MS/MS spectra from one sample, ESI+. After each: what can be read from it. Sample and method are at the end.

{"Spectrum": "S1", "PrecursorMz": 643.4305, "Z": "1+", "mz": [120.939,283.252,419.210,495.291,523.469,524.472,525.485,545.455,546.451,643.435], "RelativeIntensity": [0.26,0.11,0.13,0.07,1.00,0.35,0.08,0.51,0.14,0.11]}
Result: C33H65NaO8P+; most likely C33H65O8P as [M+Na]+. No structure assigned. Likely class: Glycerophospholipids. RT = 6.8 min

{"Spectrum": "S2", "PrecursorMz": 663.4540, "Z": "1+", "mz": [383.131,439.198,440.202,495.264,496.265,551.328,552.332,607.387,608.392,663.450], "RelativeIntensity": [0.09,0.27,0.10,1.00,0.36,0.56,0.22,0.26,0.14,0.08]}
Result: Tris(2,4-di-tert-butylphenyl)phosphate, C42H63O4P, [M+H]+, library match (level 2). SMILES CC(C)(C)c1ccc(OP(=O)(Oc2ccc(C(C)(C)C)cc2C(C)(C)C)Oc2ccc(C(C)(C)C)cc2C(C)(C)C)c(C(C)(C)C)c1. RT = 7.0 min

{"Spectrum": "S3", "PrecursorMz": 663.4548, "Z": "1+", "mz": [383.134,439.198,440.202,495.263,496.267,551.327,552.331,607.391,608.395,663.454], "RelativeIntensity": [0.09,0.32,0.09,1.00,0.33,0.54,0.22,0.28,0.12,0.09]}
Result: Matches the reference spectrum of Tris(2,4-di-tert-butylphenyl)phosphate. Formula C42H63O4P, ion [M+H]+, structure CC(C)(C)c1ccc(OP(=O)(Oc2ccc(C(C)(C)C)cc2C(C)(C)C)Oc2ccc(C(C)(C)C)cc2C(C)(C)C)c(C(C)(C)C)c1. RT = 7.2 min

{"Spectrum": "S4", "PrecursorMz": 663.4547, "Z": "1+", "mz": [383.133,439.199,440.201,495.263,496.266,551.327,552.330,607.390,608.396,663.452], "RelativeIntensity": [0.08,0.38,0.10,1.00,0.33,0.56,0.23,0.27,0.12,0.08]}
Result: [M+H]+, C42H63O4P, CC(C)(C)c1ccc(OP(=O)(Oc2ccc(C(C)(C)C)cc2C(C)(C)C)Oc2ccc(C(C)(C)C)cc2C(C)(C)C)c(C(C)(C)C)c1, Tris(2,4-di-tert-butylphenyl)phosphate [level 2]. Belongs to Organic acids and derivatives / Organic phosphoric acids and derivatives. RT = 7.3 min

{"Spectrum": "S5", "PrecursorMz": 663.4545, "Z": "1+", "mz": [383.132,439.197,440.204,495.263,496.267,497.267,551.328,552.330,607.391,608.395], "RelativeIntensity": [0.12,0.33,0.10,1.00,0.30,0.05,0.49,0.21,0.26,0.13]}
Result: [M+H]+ of Tris(2,4-di-tert-butylphenyl)phosphate (C42H63O4P); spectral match. CC(C)(C)c1ccc(OP(=O)(Oc2ccc(C(C)(C)C)cc2C(C)(C)C)Oc2ccc(C(C)(C)C)cc2C(C)(C)C)c(C(C)(C)C)c1. Belongs to Organic phosphoric acids and derivatives. RT = 7.3 min

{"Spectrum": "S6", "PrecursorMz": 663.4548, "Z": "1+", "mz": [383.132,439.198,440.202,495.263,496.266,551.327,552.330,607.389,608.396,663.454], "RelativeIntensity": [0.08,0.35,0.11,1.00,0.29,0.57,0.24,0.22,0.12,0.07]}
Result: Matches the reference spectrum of Tris(2,4-di-tert-butylphenyl)phosphate. Formula C42H63O4P, ion [M+H]+, structure CC(C)(C)c1ccc(OP(=O)(Oc2ccc(C(C)(C)C)cc2C(C)(C)C)Oc2ccc(C(C)(C)C)cc2C(C)(C)C)c(C(C)(C)C)c1. Compound class: Organic acids and derivatives > Organic phosphoric acids and derivatives. RT = 7.3 min

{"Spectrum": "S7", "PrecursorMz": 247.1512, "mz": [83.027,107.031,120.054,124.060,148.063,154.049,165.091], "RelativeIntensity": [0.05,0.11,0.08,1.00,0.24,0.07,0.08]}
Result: Unknown. RT = 7.3 min

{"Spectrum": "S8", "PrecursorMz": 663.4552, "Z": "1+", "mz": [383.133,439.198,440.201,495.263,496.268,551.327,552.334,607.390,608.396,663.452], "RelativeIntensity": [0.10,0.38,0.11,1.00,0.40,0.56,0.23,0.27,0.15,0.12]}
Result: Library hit: Tris(2,4-di-tert-butylphenyl)phosphate; C42H63O4P; [M+H]+; CC(C)(C)c1ccc(OP(=O)(Oc2ccc(C(C)(C)C)cc2C(C)(C)C)Oc2ccc(C(C)(C)C)cc2C(C)(C)C)c(C(C)(C)C)c1. RT = 8.3 min

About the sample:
Species: Staphylococcus sp.
Mass spectrometer: impact HD
Preparation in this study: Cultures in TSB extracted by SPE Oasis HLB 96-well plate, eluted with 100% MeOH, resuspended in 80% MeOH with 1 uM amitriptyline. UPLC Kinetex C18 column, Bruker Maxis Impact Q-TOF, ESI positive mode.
Setting: human skin isolate
Material: culture extract of skin isolate
Extract: SPE HLB, 100% MeOH elution
Medium: TSB
Data set: Human Skin Microbiome Isolates
Repository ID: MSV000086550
